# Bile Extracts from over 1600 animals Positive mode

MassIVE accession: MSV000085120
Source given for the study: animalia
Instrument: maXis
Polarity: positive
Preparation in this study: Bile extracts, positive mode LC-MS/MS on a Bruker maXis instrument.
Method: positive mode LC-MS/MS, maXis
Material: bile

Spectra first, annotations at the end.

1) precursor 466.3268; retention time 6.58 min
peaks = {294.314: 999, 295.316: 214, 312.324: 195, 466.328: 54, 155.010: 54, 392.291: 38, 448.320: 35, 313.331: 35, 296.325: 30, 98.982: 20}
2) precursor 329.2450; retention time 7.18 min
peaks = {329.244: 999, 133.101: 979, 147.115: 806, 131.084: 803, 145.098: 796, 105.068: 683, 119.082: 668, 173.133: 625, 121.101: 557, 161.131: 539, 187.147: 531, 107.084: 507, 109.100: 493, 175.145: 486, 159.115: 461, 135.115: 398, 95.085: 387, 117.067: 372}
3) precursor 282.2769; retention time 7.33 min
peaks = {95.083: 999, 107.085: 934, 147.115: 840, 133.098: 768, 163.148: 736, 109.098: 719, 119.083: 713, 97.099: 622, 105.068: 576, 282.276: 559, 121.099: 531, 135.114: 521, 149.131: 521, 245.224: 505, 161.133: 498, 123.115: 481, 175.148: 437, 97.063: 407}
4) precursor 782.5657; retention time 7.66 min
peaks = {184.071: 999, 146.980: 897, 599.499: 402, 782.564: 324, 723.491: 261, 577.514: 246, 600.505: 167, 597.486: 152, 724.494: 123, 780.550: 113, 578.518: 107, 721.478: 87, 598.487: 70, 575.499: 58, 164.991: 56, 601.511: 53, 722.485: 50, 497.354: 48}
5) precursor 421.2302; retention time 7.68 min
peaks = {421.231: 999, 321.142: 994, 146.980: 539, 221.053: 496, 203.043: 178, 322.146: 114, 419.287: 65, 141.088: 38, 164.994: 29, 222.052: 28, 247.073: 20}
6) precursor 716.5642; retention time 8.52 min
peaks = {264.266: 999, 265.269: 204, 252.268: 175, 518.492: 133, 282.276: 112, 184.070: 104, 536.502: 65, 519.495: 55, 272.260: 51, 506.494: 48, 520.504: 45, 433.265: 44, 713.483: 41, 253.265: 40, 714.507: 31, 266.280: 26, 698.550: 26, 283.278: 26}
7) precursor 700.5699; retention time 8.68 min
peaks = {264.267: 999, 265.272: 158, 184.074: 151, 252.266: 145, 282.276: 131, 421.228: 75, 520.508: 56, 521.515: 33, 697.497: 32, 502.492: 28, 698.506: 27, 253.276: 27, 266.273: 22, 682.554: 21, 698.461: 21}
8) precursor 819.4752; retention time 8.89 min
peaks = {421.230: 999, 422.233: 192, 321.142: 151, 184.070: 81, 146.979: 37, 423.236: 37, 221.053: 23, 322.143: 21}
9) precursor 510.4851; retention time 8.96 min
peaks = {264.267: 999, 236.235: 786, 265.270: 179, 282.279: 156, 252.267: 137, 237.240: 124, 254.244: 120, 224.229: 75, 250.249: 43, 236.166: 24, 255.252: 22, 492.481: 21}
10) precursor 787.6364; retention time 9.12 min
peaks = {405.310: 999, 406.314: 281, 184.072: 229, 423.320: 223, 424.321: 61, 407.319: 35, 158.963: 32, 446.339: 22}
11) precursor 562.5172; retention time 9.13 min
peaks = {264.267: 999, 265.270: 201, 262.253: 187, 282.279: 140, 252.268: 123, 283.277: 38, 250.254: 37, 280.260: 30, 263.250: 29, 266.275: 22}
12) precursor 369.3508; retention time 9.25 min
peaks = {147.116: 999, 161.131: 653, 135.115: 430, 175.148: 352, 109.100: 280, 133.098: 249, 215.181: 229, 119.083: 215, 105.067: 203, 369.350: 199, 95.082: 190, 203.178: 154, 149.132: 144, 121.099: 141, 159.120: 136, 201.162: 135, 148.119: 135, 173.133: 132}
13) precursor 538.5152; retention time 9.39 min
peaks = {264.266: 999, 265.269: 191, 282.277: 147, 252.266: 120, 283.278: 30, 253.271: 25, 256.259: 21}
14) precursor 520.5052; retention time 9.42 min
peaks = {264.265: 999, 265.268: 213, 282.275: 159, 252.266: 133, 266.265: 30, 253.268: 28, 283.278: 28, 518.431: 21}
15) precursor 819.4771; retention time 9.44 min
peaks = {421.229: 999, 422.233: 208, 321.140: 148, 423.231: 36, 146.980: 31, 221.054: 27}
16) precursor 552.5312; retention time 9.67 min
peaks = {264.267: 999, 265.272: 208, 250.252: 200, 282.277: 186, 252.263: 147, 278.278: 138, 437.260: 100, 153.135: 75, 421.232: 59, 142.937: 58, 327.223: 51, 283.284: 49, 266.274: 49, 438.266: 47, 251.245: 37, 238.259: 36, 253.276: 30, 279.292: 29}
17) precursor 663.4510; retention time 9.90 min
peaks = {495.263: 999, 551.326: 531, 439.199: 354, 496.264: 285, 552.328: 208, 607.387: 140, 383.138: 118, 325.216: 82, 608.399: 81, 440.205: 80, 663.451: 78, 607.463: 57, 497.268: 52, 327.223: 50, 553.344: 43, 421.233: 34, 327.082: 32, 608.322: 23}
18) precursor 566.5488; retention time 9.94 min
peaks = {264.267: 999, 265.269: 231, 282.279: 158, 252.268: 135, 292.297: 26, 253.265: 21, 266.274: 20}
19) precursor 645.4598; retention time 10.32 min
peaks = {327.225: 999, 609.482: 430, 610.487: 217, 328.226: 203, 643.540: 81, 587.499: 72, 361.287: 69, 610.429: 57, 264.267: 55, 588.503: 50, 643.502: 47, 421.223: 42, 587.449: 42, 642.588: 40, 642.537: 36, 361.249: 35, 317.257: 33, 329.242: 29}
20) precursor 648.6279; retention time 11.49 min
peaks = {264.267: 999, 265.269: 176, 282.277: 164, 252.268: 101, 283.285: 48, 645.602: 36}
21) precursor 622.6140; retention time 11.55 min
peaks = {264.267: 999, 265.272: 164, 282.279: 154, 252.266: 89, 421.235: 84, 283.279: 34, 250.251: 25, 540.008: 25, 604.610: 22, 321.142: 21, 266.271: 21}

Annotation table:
1 (466.3268): Ion C23H49NO6P+, likely [M+H]+ of C23H48NO6P; structure open.
Possible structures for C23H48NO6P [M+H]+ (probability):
- CCCCCCCCC=CCCCCCCCCNCCOP(=O)(O)OCC(O)CO (in silico): 0.09
- other: 0.91
Annotated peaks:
- 155.010 = C3H8O5P+
- 294.314 = C20H40N+
- 312.324 = C20H42NO+
- 466.328 = C23H49NO6P+ precursor
2 (329.2450): Ion formula C22H33O2+; adduct and structure open.
Annotated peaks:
- 95.085 = C7H11+
- 105.068 = C8H9+
- 107.084 = C8H11+
- 109.100 = C8H13+
- 121.101 = C9H13+
- 131.084 = C10H11+
- 133.101 = C10H13+
- 135.115 = C10H15+
- 145.098 = C11H13+
- 147.115 = C11H15+
- 159.115 = C12H15+
- 161.131 = C12H17+
- 173.133 = C13H17+
- 175.145 = C13H19+
- 187.147 = C14H19+
- 329.244 = C22H33O2+ precursor
3 (282.2769): Ion formula C18H36NO+; adduct and structure open.
Annotated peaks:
- 95.083 = C7H11+
- 97.063 = C6H9O+
- 97.099 = C7H13+
- 105.068 = C8H9+
- 107.085 = C8H11+
- 119.083 = C9H11+
- 121.099 = C9H13+
- 123.115 = C9H15+
- 135.114 = C10H15+
- 147.115 = C11H15+
- 149.131 = C11H17+
- 282.276 = C18H36NO+ precursor
4 (782.5657): Ion formula C42H82NNaO8P+; adduct and structure open.
Annotated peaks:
- 146.980 = C2H5NaO4P+
- 164.991 = C2H7NaO5P+
- 497.354 = C25H54O7P+
- 723.491 = C39H73NaO8P+ loss of C3H9N
- 782.564 = C42H82NNaO8P+ precursor
5 (421.2302): Ion C18H39NaO7P+, likely [M+Na]+ of C18H39O7P; structure open. Class: Organic phosphoric acids and derivatives.
Possible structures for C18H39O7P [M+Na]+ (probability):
- Tri(butoxyethyl)phosphate, CCCCOCCOP(=O)(OCCOCCCC)OCCOCCCC: 0.17
- other: 0.83
Annotated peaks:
- 146.980 = C2H5NaO4P+
- 203.043 = C6H13NaO4P+
- 321.142 = C12H27NaO6P+
- 421.231 = C18H39NaO7P+ precursor
6 (716.5642): Ion C40H78NO9+, likely [M+H]+ of C40H77NO9; structure open.
Annotated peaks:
- 252.268 = C17H34N+
- 264.266 = C18H34N+
- 282.276 = C18H36NO+
- 506.494 = C33H64NO2+
- 518.492 = C34H64NO2+
- 520.504 = C34H66NO2+
- 536.502 = C34H66NO3+
7 (700.5699): Fragments are those of a hexosylceramide. Mass fits HexCer 18:1;O2/16:0, C40H77NO8, as [M+H]+. Double-bond positions are not determined.
Annotated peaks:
- 252.266 = C17H34N+
- 264.267 = C18H34N+
- 282.276 = C18H36NO+
- 520.508 = C34H66NO2+
8 (819.4752): Ion formula C36H78NaO14P2+; adduct and structure open.
9 (510.4851): Lipid: Cer 32:1;O2 (C32H63NO3, [M+H]+). Only the total of carbons and double bonds is known.
Annotated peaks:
- 236.235 = C16H30N+
- 250.249 = C17H32N+
- 252.267 = C17H34N+
- 254.244 = C16H32NO+
- 264.267 = C18H34N+
- 282.279 = C18H36NO+
10 (787.6364): Ion formula C54H84NaO2+; adduct and structure open.
11 (562.5172): Level 3: Cer 18:1;O2/18:2 | C36H67NO3 | [M+H]+. Double-bond positions are not determined.
Annotated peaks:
- 252.268 = C17H34N+
- 262.253 = C18H32N+
- 264.267 = C18H34N+
- 282.279 = C18H36NO+
12 (369.3508): Ion formula C27H45+; adduct and structure open.
Annotated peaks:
- 109.100 = C8H13+
- 119.083 = C9H11+
- 121.099 = C9H13+
- 135.115 = C10H15+
- 147.116 = C11H15+
- 149.132 = C11H17+
- 161.131 = C12H17+
- 173.133 = C13H17+
- 175.148 = C13H19+
- 201.162 = C15H21+
- 203.178 = C15H23+
- 369.350 = C27H45+ precursor
13 (538.5152): Level 3: Cer 18:1;O2/16:0 | C34H67NO3 | [M+H]+.
Annotated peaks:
- 252.266 = C17H34N+
- 264.266 = C18H34N+
- 282.277 = C18H36NO+
14 (520.5052): Fragments are those of a ceramide. Mass fits Cer 18:1;O2/16:0, C34H67NO3, as [M+H-H2O]+.
Annotated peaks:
- 252.266 = C17H34N+
- 264.265 = C18H34N+
- 282.275 = C18H36NO+
15 (819.4771): Ion formula C36H78NaO14P2+; adduct and structure open.
Possible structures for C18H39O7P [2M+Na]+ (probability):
- Tri(butoxyethyl)phosphate, CCCCOCCOP(=O)(OCCOCCCC)OCCOCCCC: 0.30
- other: 0.70
16 (552.5312): Cer 18:1;O2/17:0, C35H69NO3, [M+H]+; ceramide by its class-specific fragments.
Annotated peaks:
- 250.252 = C17H32N+
- 264.267 = C18H34N+
- 282.277 = C18H36NO+
17 (663.4510): Putatively Tris(2,4-di-tert-butylphenyl)phosphate (C42H63O4P, [M+H]+): CC(C)(C)c1ccc(OP(=O)(Oc2ccc(C(C)(C)C)cc2C(C)(C)C)Oc2ccc(C(C)(C)C)cc2C(C)(C)C)c(C(C)(C)C)c1 Stereochemistry is not determined.
Annotated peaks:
- 383.138 = C22H24O4P+
- 439.199 = C26H32O4P+
- 495.263 = C30H40O4P+
- 551.326 = C34H48O4P+
- 607.387 = C38H56O4P+ loss of C4H8
- 663.451 = C42H64O4P+ precursor
18 (566.5488): Head-group and chain ions give ceramide: Cer 18:1;O2/18:0, C36H71NO3, [M+H]+.
Annotated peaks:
- 252.268 = C17H34N+
- 264.267 = C18H34N+
- 282.279 = C18H36NO+
19 (645.4598): No confident match or formula.
20 (648.6279): Fragments are those of a ceramide. Mass fits Cer 18:1;O2/24:1, C42H81NO3, as [M+H]+. Double-bond positions are not determined.
Annotated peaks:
- 252.268 = C17H34N+
- 264.267 = C18H34N+
- 282.277 = C18H36NO+
21 (622.6140): Head-group and chain ions give ceramide: Cer 18:1;O2/22:0, C40H79NO3, [M+H]+. Double-bond positions are not determined.
Annotated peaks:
- 252.266 = C17H34N+
- 264.267 = C18H34N+
- 282.279 = C18H36NO+
